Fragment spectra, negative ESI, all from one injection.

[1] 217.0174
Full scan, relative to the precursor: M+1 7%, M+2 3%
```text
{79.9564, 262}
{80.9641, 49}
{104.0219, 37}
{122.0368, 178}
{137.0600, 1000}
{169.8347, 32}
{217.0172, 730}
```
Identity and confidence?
Likely formula C8H10O5S ([M-H]-, ion C8H9O5S-). Likely class: Organic sulfuric acids and derivatives. Elutes at 0.4 min. Collision energy 57.
Peaks: 217.0172 C8H9O5S- precursor; 137.0600 C8H9O2- (SO3 lost); 80.9641 HO3S-
Chance of each structure for C8H10O5S [M-H]-: 2-methoxy-4-methylphenol sulfate, COc1cc(C)ccc1OS(=O)(=O)O (0.39); other (0.61)

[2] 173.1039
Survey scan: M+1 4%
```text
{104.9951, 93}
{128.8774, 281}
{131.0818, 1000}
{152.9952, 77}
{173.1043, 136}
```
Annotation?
Likely formula C6H14N4O2 ([M-H]-, ion C6H13N4O2-). Elutes at 0.4 min. Collision energy 57.
Peaks: 173.1043 C6H13N4O2- precursor; 131.0818 C5H11N2O2- (CH2N2 lost)
Chance of each structure for C6H14N4O2 [M-H]-: Arginine, NC(N)=NCCCC(N)C(=O)O (0.41); other (0.59)

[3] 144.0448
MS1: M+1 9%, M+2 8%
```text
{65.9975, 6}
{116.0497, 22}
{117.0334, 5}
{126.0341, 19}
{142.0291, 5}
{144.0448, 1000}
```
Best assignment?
Likely formula C9H7NO ([M-H]-, ion C9H6NO-). Likely class: Indoles and derivatives. Elutes at 0.4 min. Collision energy 57.
Peaks: 144.0448 C9H6NO- precursor; 117.0334 C8H5O- (HCN lost); 116.0497 C8H6N- (CO lost); 65.9975 C3NO- (C6H6 lost)

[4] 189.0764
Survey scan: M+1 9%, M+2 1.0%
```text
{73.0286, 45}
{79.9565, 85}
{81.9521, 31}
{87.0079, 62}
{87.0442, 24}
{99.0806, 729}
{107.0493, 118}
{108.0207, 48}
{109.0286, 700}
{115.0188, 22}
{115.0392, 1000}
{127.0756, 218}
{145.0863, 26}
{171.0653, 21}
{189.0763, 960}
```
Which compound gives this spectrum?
Composition C8H13O5-; not identified further. Elutes at 0.4 min. Collision energy 57.
Peaks: 189.0763 C8H13O5- precursor; 127.0756 C7H11O2- (CH2O3 lost); 115.0392 C5H7O3- (C3H6O2 lost); 109.0286 C6H5O2- (C2H8O3 lost); 107.0493 C7H7O- (CH6O4 lost); 99.0806 C6H11O- (C2H2O4 lost); 87.0079 C3H3O3-; 73.0286 C3H5O2-

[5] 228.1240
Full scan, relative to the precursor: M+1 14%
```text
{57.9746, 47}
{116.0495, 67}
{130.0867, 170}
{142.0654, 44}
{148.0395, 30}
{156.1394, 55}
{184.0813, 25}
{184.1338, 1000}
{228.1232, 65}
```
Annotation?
Likely formula C11H19NO4 ([M-H]-, ion C11H18NO4-). Likely class: Carboxylic acids and derivatives. Elutes at 0.4 min. Collision energy 57.
Peaks: 228.1232 C11H18NO4- precursor; 184.1338 C10H18NO2- (CO2 lost); 156.1394 C9H18NO- (C2O3 lost); 142.0654 C10H8N- (CH10O4 lost); 130.0867 C6H12NO2- (C5H6O2 lost); 116.0495 C8H6N-

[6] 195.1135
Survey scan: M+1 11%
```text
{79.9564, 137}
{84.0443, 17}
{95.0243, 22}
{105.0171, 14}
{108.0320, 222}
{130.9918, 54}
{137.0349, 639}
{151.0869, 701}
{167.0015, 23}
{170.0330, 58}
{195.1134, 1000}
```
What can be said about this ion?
Likely formula C10H16N2O2 ([M-H]-, ion C10H15N2O2-). Elutes at 0.4 min. Collision energy 57.
Peaks: 195.1134 C10H15N2O2- precursor; 151.0869 C8H11N2O- (C2H4O lost); 137.0349 C6H5N2O2- (C4H10 lost)
Chance of each structure for C10H16N2O2 [M-H]-: CC(C)Cc1ncc(C(C)O)[nH]c1=O (in silico) (0.13); CCC(C)c1ncc(C(C)O)[nH]c1=O (in silico) (0.05); CC(C)Cc1cnc(C(C)O)c(=O)[nH]1 (in silico) (0.04); other (0.78)

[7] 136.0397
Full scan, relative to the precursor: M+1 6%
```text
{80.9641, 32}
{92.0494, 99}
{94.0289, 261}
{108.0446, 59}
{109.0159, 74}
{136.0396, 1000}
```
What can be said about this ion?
Likely formula C7H7NO2 ([M-H]-, ion C7H6NO2-). Elutes at 0.4 min. Collision energy 57.
Peaks: 136.0396 C7H6NO2- precursor; 108.0446 C6H6NO- (CO lost); 94.0289 C5H4NO- (C2H2O lost); 92.0494 C6H6N- (CO2 lost)

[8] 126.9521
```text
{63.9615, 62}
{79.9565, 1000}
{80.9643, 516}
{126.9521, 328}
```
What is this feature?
Likely formula CH4O3S2 ([M-H]-, ion CH3O3S2-). Elutes at 0.4 min. Collision energy 57.
Peaks: 126.9521 CH3O3S2- precursor; 80.9643 HO3S- (CH2S lost)
Chance of each structure for CH4O3S2 [M-H]-: sulfanylmethanesulfonic acid, O=S(=O)(O)CS (0.38); sulfosulfanylmethane, CSS(=O)(=O)O (0.37); other (0.25)

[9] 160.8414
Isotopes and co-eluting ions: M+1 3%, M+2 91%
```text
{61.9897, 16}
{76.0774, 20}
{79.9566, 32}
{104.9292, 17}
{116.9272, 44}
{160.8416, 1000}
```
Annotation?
No confident match or formula. Elutes at 0.5 min. Collision energy 57.

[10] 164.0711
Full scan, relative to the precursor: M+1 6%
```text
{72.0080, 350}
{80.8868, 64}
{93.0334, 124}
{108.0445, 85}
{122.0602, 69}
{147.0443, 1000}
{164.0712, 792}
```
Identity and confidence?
Composition C9H10NO2-; not identified further. Elutes at 0.5 min. Collision energy 57.
Peaks: 164.0712 C9H10NO2- precursor; 147.0443 C9H7O2- (NH3 lost); 122.0602 C7H8NO- (C2H2O lost); 108.0445 C6H6NO- (C3H4O lost); 93.0334 C6H5O- (C3H5NO lost); 72.0080 C2H2NO2- (C7H8 lost)

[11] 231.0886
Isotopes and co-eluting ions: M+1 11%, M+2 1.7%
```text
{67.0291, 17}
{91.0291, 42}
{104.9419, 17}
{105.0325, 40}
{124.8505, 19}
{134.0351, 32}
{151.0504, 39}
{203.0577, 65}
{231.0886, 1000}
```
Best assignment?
Tentative composition C11H11N4O2-. Elutes at 0.5 min. Collision energy 57.
Peaks: 231.0886 C11H11N4O2- precursor; 203.0577 C9H7N4O2- (C2H4 lost); 151.0504 C7H7N2O2- (C4H4N2 lost); 134.0351 C6H4N3O- (C5H7NO lost); 91.0291 C5H3N2-; 67.0291 C3H3N2-
Chance of each structure for C11H12N4O2 [M-H]-: O=C1NC(=Cc2c[nH]cn2)C(=O)N2CCCC12 (in silico) (0.20); other (0.80)

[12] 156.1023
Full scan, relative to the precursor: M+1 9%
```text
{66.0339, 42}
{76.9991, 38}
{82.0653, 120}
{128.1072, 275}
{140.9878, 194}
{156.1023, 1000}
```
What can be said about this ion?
Composition C8H14NO2-; not identified further. Elutes at 0.5 min. Collision energy 57.
Peaks: 156.1023 C8H14NO2- precursor; 128.1072 C7H14NO- (CO lost); 82.0653 C5H8N- (C3H6O2 lost); 66.0339 C4H4N- (C4H10O2 lost)

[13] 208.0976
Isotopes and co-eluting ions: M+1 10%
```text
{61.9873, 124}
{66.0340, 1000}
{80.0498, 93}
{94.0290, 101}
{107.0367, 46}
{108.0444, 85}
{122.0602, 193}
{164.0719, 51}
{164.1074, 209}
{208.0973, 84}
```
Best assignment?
Composition C11H14NO3-; not identified further. Elutes at 0.5 min. Collision energy 57.
Peaks: 208.0973 C11H14NO3- precursor; 164.1074 C10H14NO- (CO2 lost); 164.0719 C9H10NO2- (C2H4O lost); 122.0602 C7H8NO- (C4H6O2 lost); 108.0444 C6H6NO-; 94.0290 C5H4NO-; 80.0498 C5H6N-; 66.0340 C4H4N-

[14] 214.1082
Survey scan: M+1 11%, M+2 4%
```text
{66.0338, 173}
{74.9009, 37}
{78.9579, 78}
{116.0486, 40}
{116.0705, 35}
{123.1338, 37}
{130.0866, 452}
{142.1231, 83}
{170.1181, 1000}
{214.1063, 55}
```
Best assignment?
Likely formula C10H17NO4 ([M-H]-, ion C10H16NO4-). Elutes at 0.5 min. Collision energy 57.
Peaks: 214.1063 C10H16NO4- precursor; 170.1181 C9H16NO2- (CO2 lost); 142.1231 C8H16NO- (C2O3 lost); 130.0866 C6H12NO2- (C4H4O2 lost); 116.0486 C8H6N- (C2H10O4 lost); 66.0338 C4H4N-
Chance of each structure for C10H17NO4 [M-H]-: 4-methyl-2-(2-oxobutanoylamino)pentanoic acid, CCC(=O)C(=O)NC(CC(C)C)C(=O)O (0.24); Dihydrokainic acid, CC(C)C1CNC(C(=O)O)C1CC(=O)O (0.04); 4-methyl-2-(4-oxobutanoylamino)pentanoic acid, CC(C)CC(NC(=O)CCC=O)C(=O)O (0.04); CCC(=O)C(=O)NC(C(=O)O)C(C)CC (in silico) (0.03); other (0.65)

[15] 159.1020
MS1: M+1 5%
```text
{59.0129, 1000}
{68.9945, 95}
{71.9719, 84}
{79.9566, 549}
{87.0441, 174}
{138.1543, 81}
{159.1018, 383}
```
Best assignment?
Composition C8H15O3-; not identified further. Elutes at 0.5 min. Collision energy 57.
Peaks: 159.1018 C8H15O3- precursor; 87.0441 C4H7O2- (C4H8O lost); 59.0129 C2H3O2-
Chance of each structure for C8H16O3 [M-H]-: 3-Hydroxyoctanoic acid, CCCCCC(O)CC(=O)O (0.35); other (0.65)

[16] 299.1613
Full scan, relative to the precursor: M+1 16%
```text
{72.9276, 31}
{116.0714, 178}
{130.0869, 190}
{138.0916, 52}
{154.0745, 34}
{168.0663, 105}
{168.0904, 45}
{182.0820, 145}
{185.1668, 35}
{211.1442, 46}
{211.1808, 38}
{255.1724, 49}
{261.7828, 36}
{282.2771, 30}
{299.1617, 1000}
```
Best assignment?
Likely formula C14H24N2O5 ([M-H]-, ion C14H23N2O5-). Likely class: Carboxylic acids and derivatives. Elutes at 0.5 min. Collision energy 57.
Peaks: 299.1617 C14H23N2O5- precursor; 211.1808 C12H23N2O- (C2O4 lost); 211.1442 C11H19N2O2- (C3H4O3 lost); 182.0820 C9H12NO3-; 168.0663 C8H10NO3-; 138.0916 C8H12NO-; 130.0869 C6H12NO2-; 116.0714 C5H10NO2-

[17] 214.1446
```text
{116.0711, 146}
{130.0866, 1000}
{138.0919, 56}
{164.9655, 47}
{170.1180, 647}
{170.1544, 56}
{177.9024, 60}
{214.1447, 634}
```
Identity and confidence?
Likely formula C11H21NO3 ([M-H]-, ion C11H20NO3-). Likely class: Carboxylic acids and derivatives. Elutes at 0.5 min. Collision energy 57.
Peaks: 214.1447 C11H20NO3- precursor; 170.1544 C10H20NO- (CO2 lost); 170.1180 C9H16NO2- (C2H4O lost); 138.0919 C8H12NO- (C3H8O2 lost); 130.0866 C6H12NO2- (C5H8O lost); 116.0711 C5H10NO2- (C6H10O lost)

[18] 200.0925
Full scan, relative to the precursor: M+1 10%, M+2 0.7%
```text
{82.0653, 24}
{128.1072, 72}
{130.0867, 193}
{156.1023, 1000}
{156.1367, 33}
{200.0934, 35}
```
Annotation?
Likely formula C9H15NO4 ([M-H]-, ion C9H14NO4-). Elutes at 0.5 min. Collision energy 57.
Peaks: 200.0934 C9H14NO4- precursor; 156.1023 C8H14NO2- (CO2 lost); 130.0867 C6H12NO2- (C3H2O2 lost); 128.1072 C7H14NO- (C2O3 lost)
Chance of each structure for C9H15NO4 [M-H]-: 4-methyl-2-(2-oxopropanoylamino)pentanoic acid, CC(=O)C(=O)NC(CC(C)C)C(=O)O (0.10); other (0.90)

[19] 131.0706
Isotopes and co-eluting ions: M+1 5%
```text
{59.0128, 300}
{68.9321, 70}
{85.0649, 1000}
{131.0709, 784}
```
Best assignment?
Composition C6H11O3-; not identified further. Elutes at 0.5 min. Collision energy 57.
Peaks: 131.0709 C6H11O3- precursor; 85.0649 C5H9O- (CH2O2 lost); 59.0128 C2H3O2- (C4H8O lost)

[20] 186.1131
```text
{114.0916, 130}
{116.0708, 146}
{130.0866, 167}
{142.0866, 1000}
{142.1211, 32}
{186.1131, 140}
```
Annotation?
Likely formula C9H17NO3 ([M-H]-, ion C9H16NO3-). Likely class: Carboxylic acids and derivatives. Elutes at 0.5 min. Collision energy 57.
Peaks: 186.1131 C9H16NO3- precursor; 142.0866 C7H12NO2- (C2H4O lost); 130.0866 C6H12NO2- (C3H4O lost); 116.0708 C5H10NO2- (C4H6O lost); 114.0916 C6H12NO- (C3H4O2 lost)

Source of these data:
Mass spectrometer: Thermo Q Exactive HF hybrid Orbitrap
Preparation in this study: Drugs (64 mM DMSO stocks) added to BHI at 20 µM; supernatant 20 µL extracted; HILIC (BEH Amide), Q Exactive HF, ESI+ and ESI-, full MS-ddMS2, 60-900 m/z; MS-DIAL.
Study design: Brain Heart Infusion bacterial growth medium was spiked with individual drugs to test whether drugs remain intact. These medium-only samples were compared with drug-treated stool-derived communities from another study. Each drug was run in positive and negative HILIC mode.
Medium: Brain Heart Infusion
Run type: medium control
Material: bacterial growth medium
Dose: 20 µM
Treatment: Tetrahydrozolinehydrochloride
Data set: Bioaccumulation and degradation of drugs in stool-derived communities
